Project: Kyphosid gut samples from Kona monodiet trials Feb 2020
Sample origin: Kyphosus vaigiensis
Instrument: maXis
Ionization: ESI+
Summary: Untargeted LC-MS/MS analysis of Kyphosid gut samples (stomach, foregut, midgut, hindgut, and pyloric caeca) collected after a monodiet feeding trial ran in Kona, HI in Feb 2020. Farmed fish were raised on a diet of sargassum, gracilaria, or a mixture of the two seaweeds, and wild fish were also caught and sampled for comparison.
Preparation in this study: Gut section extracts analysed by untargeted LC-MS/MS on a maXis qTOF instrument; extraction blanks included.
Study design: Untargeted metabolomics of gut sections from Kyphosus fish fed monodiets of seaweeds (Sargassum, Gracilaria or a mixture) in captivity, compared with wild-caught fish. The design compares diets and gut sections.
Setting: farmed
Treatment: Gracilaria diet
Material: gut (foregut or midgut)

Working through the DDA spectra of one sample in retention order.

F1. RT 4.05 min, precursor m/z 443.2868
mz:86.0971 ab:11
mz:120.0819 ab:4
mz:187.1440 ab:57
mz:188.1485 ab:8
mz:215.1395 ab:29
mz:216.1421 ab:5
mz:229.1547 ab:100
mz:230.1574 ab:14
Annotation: C21H39N4O6+; most likely C21H38N4O6 as [M+H]+. No structure assigned.
Peak assignments: 86.0971 C5H12N+; 187.1440 C9H19N2O2+; 215.1395 C10H19N2O3+; 229.1547 C11H21N2O3+

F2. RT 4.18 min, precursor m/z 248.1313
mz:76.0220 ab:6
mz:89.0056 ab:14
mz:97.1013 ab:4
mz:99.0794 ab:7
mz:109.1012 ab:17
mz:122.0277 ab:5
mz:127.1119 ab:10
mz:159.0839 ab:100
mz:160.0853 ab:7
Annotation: Ion formula C11H22NO3S+; adduct and structure open. Likely class: Carboxylic acids and derivatives.
Peak assignments: 76.0220 C2H6NS+; 89.0056 C3H5OS+; 97.1013 C7H13+; 109.1012 C8H13+; 122.0277 C3H8NO2S+; 127.1119 C8H15O+; 159.0839 C8H15OS+ (loss of C3H7NO2)

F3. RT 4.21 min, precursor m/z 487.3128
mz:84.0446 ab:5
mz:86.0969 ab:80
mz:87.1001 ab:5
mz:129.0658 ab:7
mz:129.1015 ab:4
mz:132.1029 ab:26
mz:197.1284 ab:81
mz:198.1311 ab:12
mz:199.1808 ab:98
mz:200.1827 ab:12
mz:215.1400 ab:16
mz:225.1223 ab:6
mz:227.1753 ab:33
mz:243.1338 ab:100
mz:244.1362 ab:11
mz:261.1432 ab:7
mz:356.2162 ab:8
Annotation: C23H43N4O7+; most likely C23H42N4O7 as [M+H]+. No structure assigned.
Peak assignments: 84.0446 C4H6NO+; 86.0969 C5H12N+; 129.0658 C5H9N2O2+; 129.1015 C6H13N2O+; 132.1029 C6H14NO2+; 197.1284 C10H17N2O2+; 199.1808 C11H23N2O+; 227.1753 C12H23N2O2+; 243.1338 C11H19N2O4+

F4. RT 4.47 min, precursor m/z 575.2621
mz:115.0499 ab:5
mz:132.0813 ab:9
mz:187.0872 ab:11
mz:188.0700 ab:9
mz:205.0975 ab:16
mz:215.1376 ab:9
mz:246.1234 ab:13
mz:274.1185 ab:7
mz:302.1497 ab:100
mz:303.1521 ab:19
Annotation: Ion formula C30H35N6O6+; adduct and structure open. Likely class: Polypeptides.
Peak assignments: 115.0499 C4H7N2O2+; 132.0813 C9H10N+; 187.0872 C11H11N2O+; 188.0700 C11H10NO2+; 205.0975 C11H13N2O2+; 246.1234 C13H16N3O2+; 274.1185 C14H16N3O3+; 302.1497 C16H20N3O3+

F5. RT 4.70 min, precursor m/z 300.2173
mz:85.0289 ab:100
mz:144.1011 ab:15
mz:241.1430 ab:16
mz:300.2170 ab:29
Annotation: Lipid: CAR 9:1 (C16H29NO4, [M+H]+).
Peak assignments: 85.0289 C4H5O2+; 144.1011 C7H14NO2+; 241.1430 C13H21O4+ (loss of C3H9N); 300.2170 C16H30NO4+ precursor

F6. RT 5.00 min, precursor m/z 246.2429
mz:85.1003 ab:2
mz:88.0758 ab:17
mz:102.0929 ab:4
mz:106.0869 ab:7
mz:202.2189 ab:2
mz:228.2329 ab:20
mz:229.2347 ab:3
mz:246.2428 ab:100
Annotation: Ion formula C14H32NO2+; adduct and structure open. Likely class: Fatty Acyls.
Peak assignments: 85.1003 C6H13+; 228.2329 C14H30NO+ (loss of H2O); 246.2428 C14H32NO2+ precursor

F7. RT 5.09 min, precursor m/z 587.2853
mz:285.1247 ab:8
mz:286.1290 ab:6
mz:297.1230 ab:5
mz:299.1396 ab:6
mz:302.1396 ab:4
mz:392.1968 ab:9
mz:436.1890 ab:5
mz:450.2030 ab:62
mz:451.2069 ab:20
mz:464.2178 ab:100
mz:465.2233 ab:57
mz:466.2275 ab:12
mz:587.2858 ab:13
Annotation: C33H39N4O6+; most likely C33H38N4O6 as [M+H]+. No structure assigned. Likely class: Tetrapyrroles and derivatives.
Peak assignments: 286.1290 C13H20NO6+; 297.1230 C17H17N2O3+; 299.1396 C17H19N2O3+; 302.1396 C17H20NO4+; 392.1968 C23H26N3O3+; 450.2030 C25H28N3O5+; 464.2178 C26H30N3O5+; 587.2858 C33H39N4O6+ precursor
Candidates for C33H38N4O6 [M+H]+, with the chance of each: 0.30 C=CC1=C(C)C(Cc2[nH]c(C=c3[nH]c(=CC4=NC(=O)C(C)C4=CC)c(C)c3CCC(=O)O)c(CCC(=O)O)c2C)NC1=O; 0.70 not listed

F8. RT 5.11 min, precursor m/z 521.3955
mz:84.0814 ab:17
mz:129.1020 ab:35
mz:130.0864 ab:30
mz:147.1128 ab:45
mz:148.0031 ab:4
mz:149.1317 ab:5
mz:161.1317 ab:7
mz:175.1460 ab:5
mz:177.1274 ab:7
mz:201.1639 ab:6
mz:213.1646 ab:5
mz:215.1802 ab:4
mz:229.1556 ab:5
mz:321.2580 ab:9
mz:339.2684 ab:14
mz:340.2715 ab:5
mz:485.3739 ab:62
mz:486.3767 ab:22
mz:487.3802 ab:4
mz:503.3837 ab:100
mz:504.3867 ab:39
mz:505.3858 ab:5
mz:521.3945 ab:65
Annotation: [M+H]+ of C30H52N2O5: Lys-DCA, CC(CCC(=O)NC(CCCCN)C(=O)O)C1CCC2C3CCC4CC(O)CCC4(C)C3CC(O)C12C, or an isomer much like it. Likely class: Steroids and steroid derivatives.
Peak assignments: 84.0814 C5H10N+; 129.1020 C6H13N2O+; 130.0864 C6H12NO2+; 147.1128 C6H15N2O2+; 149.1317 C11H17+; 161.1317 C12H17+; 177.1274 C12H17O+; 201.1639 C15H21+; 213.1646 C16H21+; 215.1802 C16H23+; 229.1556 C11H21N2O3+; 485.3739 C30H49N2O3+ (loss of 2 H2O); 503.3837 C30H51N2O4+ (loss of H2O); 521.3945 C30H53N2O5+ precursor
Candidates for C30H52N2O5 [M+H]+, with the chance of each: 0.15 Lys-DCA, CC(CCC(=O)NC(CCCCN)C(=O)O)C1CCC2C3CCC4CC(O)CCC4(C)C3CC(O)C12C; 0.03 CC(CCC(=O)NCCCCC(N)C(=O)O)C1CCC2C3CCC4CC(O)CCC4(C)C3CC(O)C12C; 0.82 not listed

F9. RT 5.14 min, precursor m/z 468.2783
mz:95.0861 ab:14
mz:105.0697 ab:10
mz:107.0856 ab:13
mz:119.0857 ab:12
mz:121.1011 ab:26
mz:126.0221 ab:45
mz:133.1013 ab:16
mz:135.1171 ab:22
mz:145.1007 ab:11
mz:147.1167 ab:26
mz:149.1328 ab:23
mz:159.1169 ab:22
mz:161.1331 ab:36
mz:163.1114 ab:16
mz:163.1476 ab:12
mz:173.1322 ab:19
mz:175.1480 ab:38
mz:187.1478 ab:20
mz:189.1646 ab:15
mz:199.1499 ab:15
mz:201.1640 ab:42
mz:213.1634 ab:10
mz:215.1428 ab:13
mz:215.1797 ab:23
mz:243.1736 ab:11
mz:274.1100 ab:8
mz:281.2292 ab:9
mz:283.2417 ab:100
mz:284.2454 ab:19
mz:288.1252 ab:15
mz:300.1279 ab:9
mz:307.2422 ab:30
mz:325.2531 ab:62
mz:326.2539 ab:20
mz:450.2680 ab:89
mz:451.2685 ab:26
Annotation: C25H43NO6S, [M+H-H2O]+, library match (level 2). SMILES CC(CC(=O)NCCS(=O)(=O)O)C1CCC2C3C(O)CC4CC(O)CCC4(C)C3CCC12C.
Peak assignments: 95.0861 C7H11+; 107.0856 C8H11+; 119.0857 C9H11+; 121.1011 C9H13+; 126.0221 C2H8NO3S+; 133.1013 C10H13+; 135.1171 C10H15+; 145.1007 C11H13+; 147.1167 C11H15+; 149.1328 C11H17+; 159.1169 C12H15+; 161.1331 C12H17+; 163.1114 C11H15O+; 163.1476 C12H19+; 173.1322 C13H17+; 175.1480 C13H19+; 187.1478 C14H19+; 189.1646 C14H21+; 201.1640 C15H21+; 213.1634 C16H21+; 215.1428 C15H19O+; 215.1797 C16H23+; 243.1736 C17H23O+; 274.1100 C12H20NO4S+; 281.2292 C18H33S+; 283.2417 C21H31+; 307.2422 C23H31+; 325.2531 C23H33O+; 450.2680 C25H40NO4S+ (loss of H2O)

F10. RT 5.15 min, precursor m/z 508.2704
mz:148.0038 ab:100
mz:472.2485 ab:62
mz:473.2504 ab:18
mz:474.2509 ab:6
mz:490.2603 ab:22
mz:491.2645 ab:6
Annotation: C25H43NNaO6S+; most likely C25H43NO6S as [M+Na]+. No structure assigned. Likely class: Steroids and steroid derivatives.
Peak assignments: 490.2603 C25H41NNaO5S+ (loss of H2O)
Candidates for C25H43NO6S [M+Na]+, with the chance of each: 0.06 CC(CC(=O)NCCS(=O)(=O)O)C1CCC2C3CCC4CC(O)CCC4(C)C3CC(O)C12C (in silico); 0.06 CC(CC(=O)NCCS(=O)(=O)O)C1CCC2C1C(C)CC1C2C(O)CC2CC(O)CCC21C; 0.05 CC(CC(=O)NCCS(=O)(=O)O)C1CCC2C3C(O)CC4CC(O)CCC4(C)C3CCC12C; 0.83 not listed

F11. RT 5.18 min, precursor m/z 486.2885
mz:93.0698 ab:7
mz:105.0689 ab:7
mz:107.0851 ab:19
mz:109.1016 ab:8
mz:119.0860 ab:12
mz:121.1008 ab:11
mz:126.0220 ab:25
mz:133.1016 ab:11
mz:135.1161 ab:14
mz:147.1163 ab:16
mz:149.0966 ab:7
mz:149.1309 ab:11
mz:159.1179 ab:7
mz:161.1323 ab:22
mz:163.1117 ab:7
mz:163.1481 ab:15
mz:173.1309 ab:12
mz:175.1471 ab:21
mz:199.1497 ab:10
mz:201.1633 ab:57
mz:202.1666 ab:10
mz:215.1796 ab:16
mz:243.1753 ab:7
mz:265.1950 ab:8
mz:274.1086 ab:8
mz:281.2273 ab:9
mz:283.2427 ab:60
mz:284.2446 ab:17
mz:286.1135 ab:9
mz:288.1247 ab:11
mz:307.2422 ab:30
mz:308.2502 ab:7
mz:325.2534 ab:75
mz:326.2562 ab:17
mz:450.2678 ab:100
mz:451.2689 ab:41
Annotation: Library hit: C(CS(=O)(=O)O)NC(=O)CC(C)C1CCC2C3C(O)CC4CC(O)CCC4(C)C3CCC12C; C25H43NO6S; [M+H]+.
Peak assignments: 107.0851 C8H11+; 109.1016 C8H13+; 119.0860 C9H11+; 121.1008 C9H13+; 126.0220 C2H8NO3S+; 133.1016 C10H13+; 135.1161 C10H15+; 147.1163 C11H15+; 161.1323 C12H17+; 163.1117 C11H15O+; 163.1481 C12H19+; 175.1471 C13H19+; 201.1633 C15H21+; 215.1796 C16H23+; 243.1753 C17H23O+; 265.1950 C20H25+; 283.2427 C21H31+; 307.2422 C23H31+; 325.2534 C23H33O+; 450.2678 C25H40NO4S+ (loss of 2 H2O)

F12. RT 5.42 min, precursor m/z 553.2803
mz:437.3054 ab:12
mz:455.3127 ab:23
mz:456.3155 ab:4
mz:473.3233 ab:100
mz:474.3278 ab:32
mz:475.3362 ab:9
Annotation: C27H46NaO8S+; most likely C27H46O8S as [M+Na]+. No structure assigned. Likely class: Steroids and steroid derivatives.
Peak assignments: 437.3054 C24H46NaO3S+; 455.3127 C27H44NaO4+ (loss of H2O4S); 473.3233 C27H46NaO5+ (loss of SO3)

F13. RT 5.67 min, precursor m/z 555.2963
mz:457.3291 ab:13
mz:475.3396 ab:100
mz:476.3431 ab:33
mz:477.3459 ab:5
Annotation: C27H48NaO8S+; most likely C27H48O8S as [M+Na]+. No structure assigned. Likely class: Steroids and steroid derivatives.
Peak assignments: 457.3291 C27H46NaO4+ (loss of H2O4S); 475.3396 C27H48NaO5+ (loss of SO3)

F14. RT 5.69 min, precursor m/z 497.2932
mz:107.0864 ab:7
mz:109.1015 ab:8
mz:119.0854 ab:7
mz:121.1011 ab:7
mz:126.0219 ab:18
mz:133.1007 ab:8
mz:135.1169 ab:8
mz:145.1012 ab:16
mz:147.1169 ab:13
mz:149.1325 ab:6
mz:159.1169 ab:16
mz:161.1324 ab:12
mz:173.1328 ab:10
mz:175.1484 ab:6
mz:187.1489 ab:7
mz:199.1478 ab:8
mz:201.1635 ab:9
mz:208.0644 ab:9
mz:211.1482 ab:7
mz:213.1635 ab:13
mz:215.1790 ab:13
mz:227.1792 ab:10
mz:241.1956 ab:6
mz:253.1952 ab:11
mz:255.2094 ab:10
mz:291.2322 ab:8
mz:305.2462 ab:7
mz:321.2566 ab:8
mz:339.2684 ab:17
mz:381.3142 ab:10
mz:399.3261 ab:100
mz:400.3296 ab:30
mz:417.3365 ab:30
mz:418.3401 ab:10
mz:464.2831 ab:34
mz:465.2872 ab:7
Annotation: [M+H-2H2O]+ of C27H48O8S: 5b-Cyprinol sulfate, CC(CCCC(CO)COS(=O)(=O)O)C1CCC2C3C(O)CC4CC(O)CCC4(C)C3CC(O)C12C, or an isomer much like it. Likely class: Steroids and steroid derivatives.
Peak assignments: 107.0864 C8H11+; 109.1015 C8H13+; 119.0854 C9H11+; 121.1011 C9H13+; 133.1007 C10H13+; 135.1169 C10H15+; 145.1012 C11H13+; 147.1169 C11H15+; 149.1325 C11H17+; 159.1169 C12H15+; 161.1324 C12H17+; 173.1328 C13H17+; 175.1484 C13H19+; 187.1489 C14H19+; 199.1478 C15H19+; 201.1635 C15H21+; 211.1482 C16H19+; 213.1635 C16H21+; 215.1790 C16H23+; 227.1792 C17H23+; 241.1956 C18H25+; 253.1952 C19H25+; 291.2322 C19H31O2+; 321.2566 C24H33+; 339.2684 C24H35O+; 399.3261 C27H43O2+ (loss of H2O4S); 417.3365 C27H45O3+ (loss of SO3)
Candidates for C27H48O8S [M+H-2H2O]+, with the chance of each: 0.29 5b-Cyprinol sulfate, CC(CCCC(CO)COS(=O)(=O)O)C1CCC2C3C(O)CC4CC(O)CCC4(C)C3CC(O)C12C; 0.71 not listed

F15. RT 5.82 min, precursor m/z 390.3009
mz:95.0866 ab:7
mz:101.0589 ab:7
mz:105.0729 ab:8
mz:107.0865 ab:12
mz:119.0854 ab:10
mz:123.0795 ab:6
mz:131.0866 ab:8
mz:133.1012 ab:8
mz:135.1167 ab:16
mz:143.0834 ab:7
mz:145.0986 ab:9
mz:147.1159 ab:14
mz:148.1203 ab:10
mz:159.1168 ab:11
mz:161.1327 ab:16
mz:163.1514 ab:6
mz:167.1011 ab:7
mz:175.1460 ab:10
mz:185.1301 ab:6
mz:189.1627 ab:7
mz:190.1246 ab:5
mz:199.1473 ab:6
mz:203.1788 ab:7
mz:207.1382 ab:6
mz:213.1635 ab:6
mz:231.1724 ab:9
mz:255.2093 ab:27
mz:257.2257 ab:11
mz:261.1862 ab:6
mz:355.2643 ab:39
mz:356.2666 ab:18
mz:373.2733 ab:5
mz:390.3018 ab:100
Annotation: Ion formula C24H40NO3+; adduct and structure open. Likely class: Steroids and steroid derivatives.
Peak assignments: 101.0589 C5H9O2+; 107.0865 C8H11+; 119.0854 C9H11+; 123.0795 C8H11O+; 133.1012 C10H13+; 135.1167 C10H15+; 147.1159 C11H15+; 159.1168 C12H15+; 161.1327 C12H17+; 199.1473 C15H19+; 203.1788 C15H23+; 207.1382 C13H19O2+; 213.1635 C16H21+; 257.2257 C19H29+; 355.2643 C24H35O2+ (loss of H2O + NH3); 373.2733 C24H37O3+ (loss of NH3); 390.3018 C24H40NO3+ precursor

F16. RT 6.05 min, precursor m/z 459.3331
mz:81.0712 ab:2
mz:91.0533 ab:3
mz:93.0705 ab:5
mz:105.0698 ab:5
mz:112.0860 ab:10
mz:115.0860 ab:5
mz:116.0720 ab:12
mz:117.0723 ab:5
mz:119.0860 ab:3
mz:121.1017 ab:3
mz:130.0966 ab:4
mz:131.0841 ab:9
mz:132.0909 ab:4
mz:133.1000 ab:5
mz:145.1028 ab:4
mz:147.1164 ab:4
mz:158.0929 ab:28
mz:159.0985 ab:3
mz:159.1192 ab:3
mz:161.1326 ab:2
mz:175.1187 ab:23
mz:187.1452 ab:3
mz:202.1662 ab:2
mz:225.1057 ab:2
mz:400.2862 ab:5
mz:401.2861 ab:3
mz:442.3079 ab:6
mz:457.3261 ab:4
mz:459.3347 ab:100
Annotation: Lipid FA 20:5 amide of arginine (C26H42N4O3, [M+H]+), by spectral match. Class: N-acyl amide.
Peak assignments: 91.0533 C7H7+; 93.0705 C7H9+; 105.0698 C8H9+; 112.0860 C5H10N3+; 115.0860 C5H11N2O+; 119.0860 C9H11+; 121.1017 C9H13+; 130.0966 C5H12N3O+; 147.1164 C11H15+; 158.0929 C6H12N3O2+; 161.1326 C12H17+; 175.1187 C6H15N4O2+; 442.3079 C26H40N3O3+ (loss of NH3); 459.3347 C26H43N4O3+ precursor

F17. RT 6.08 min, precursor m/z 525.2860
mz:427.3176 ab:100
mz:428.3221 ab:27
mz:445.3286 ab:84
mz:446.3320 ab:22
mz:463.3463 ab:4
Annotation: C26H46NaO7S+; most likely C26H46O7S as [M+Na]+. No structure assigned. Likely class: Steroids and steroid derivatives.
Peak assignments: 427.3176 C26H44NaO3+ (loss of H2O4S); 445.3286 C26H46NaO4+ (loss of SO3)

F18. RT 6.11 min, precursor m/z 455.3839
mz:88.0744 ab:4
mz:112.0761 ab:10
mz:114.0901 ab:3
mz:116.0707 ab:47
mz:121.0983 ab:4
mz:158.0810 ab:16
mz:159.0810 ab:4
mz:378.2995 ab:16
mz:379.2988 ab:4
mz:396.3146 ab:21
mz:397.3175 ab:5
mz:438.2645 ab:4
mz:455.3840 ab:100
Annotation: Ion formula C26H51N2O4+; adduct and structure open. Likely class: Carboxylic acids and derivatives.
Peak assignments: 112.0761 C6H10NO+; 116.0707 C5H10NO2+; 158.0810 C7H12NO3+; 159.0810 C11H11O+; 378.2995 C23H40NO3+ (loss of C3H11NO); 455.3840 C26H51N2O4+ precursor
